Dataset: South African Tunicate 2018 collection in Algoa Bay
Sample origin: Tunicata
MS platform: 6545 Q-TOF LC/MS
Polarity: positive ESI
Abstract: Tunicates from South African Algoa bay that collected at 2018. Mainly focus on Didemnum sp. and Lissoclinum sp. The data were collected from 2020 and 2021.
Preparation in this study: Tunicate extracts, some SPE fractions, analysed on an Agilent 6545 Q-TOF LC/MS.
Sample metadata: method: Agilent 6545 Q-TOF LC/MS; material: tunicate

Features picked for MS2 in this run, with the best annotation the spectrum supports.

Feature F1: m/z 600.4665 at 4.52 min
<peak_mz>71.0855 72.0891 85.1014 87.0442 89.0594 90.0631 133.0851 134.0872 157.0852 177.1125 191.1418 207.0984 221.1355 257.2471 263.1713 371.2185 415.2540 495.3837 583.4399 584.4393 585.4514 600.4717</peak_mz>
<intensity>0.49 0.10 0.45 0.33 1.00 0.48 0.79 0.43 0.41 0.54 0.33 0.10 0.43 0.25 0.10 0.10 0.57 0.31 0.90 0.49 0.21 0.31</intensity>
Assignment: Ion formula C30H66NO10+; adduct and structure open. Class: Organooxygen compounds.
Peak assignments: 600.4717 = C30H66NO10+ precursor | 584.4393 = C29H62NO10+ (CH4 lost) | 583.4399 = C30H63O10+ (NH3 lost) | 415.2540 = C18H39O10+ | 257.2471 = C16H33O2+ | 177.1125 = C8H17O4+ | 157.0852 = C8H13O3+ | 133.0851 = C6H13O3+ | 89.0594 = C4H9O2+ | 87.0442 = C4H7O2+ | 85.1014 = C6H13+ | 71.0855 = C5H11+

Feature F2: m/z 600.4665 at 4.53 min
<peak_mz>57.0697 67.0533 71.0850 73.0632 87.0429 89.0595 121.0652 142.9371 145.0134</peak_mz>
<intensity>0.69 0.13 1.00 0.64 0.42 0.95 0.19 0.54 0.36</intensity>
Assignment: Polidocanol, CCCCCCCCCCCCOCCOCCOCCOCCOCCOCCOCCOCCOCCO or a close isomer (C30H62O10, [M+NH4]+). Class: Organooxygen compounds.
Peak assignments: 145.0134 = C5H5O5+ | 121.0652 = C8H9O+ | 89.0595 = C4H9O2+ | 71.0850 = C5H11+ | 67.0533 = C5H7+ | 57.0697 = C4H9+
Structure candidates for C30H62O10 [M+NH4]+, most likely first: 0.38 Polidocanol, CCCCCCCCCCCCOCCOCCOCCOCCOCCOCCOCCOCCOCCO | 0.62 something else

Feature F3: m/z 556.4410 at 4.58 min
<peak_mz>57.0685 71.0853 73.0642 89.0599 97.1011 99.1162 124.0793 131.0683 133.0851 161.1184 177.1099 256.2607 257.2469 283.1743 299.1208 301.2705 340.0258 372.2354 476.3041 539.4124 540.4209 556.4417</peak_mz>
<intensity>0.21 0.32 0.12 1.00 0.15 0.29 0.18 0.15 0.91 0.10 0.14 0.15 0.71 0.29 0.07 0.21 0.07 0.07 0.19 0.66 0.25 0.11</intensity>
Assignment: Ion C28H62NO9+, likely [M+NH4]+ of C28H58O9; structure open. Class: Organooxygen compounds.
Peak assignments: 556.4417 = C28H62NO9+ precursor | 539.4124 = C28H59O9+ (NH3 lost) | 283.1743 = C12H27O7+ | 257.2469 = C16H33O2+ | 133.0851 = C6H13O3+ | 99.1162 = C7H15+ | 97.1011 = C7H13+ | 89.0599 = C4H9O2+ | 73.0642 = C4H9O+ | 71.0853 = C5H11+
Structure candidates for C28H58O9 [M+NH4]+, most likely first: 0.50 Octaethylene glycol monododecyl ether, CCCCCCCCCCCCOCCOCCOCCOCCOCCOCCOCCOCCO | 0.50 something else

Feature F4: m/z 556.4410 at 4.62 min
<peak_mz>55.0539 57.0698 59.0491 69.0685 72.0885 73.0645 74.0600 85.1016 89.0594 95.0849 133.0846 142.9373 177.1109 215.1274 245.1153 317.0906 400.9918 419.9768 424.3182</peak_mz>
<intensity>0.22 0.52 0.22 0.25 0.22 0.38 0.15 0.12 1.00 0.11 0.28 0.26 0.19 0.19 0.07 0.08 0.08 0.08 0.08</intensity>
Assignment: Ion C28H62NO9+, likely [M+NH4]+ of C28H58O9; structure open. Class: Organooxygen compounds.
Peak assignments: 215.1274 = C11H19O4+ | 95.0849 = C7H11+ | 89.0594 = C4H9O2+ | 85.1016 = C6H13+ | 73.0645 = C4H9O+ | 59.0491 = C3H7O+ | 57.0698 = C4H9+ | 55.0539 = C4H7+
Structure candidates for C28H58O9 [M+NH4]+, most likely first: 0.45 Octaethylene glycol monododecyl ether, CCCCCCCCCCCCOCCOCCOCCOCCOCCOCCOCCOCCO | 0.04 CCCCCCOCCOCCOCCOCCOCCOCCOCCOCCOCCCCCC | 0.51 something else

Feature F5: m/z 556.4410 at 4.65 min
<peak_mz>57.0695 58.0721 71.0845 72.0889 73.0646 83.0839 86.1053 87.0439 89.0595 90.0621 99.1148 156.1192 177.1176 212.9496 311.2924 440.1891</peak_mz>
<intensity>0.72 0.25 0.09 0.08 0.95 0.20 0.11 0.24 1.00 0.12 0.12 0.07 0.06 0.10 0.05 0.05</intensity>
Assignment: Ion C28H62NO9+, likely [M+NH4]+ of C28H58O9; structure open. Class: Organooxygen compounds.
Peak assignments: 89.0595 = C4H9O2+ | 87.0439 = C4H7O2+ | 73.0646 = C4H9O+ | 71.0845 = C5H11+ | 57.0695 = C4H9+
Structure candidates for C28H58O9 [M+NH4]+, most likely first: 0.45 Octaethylene glycol monododecyl ether, CCCCCCCCCCCCOCCOCCOCCOCCOCCOCCOCCOCCO | 0.04 CCCCCCOCCOCCOCCOCCOCCOCCOCCOCCOCCCCCC | 0.51 something else
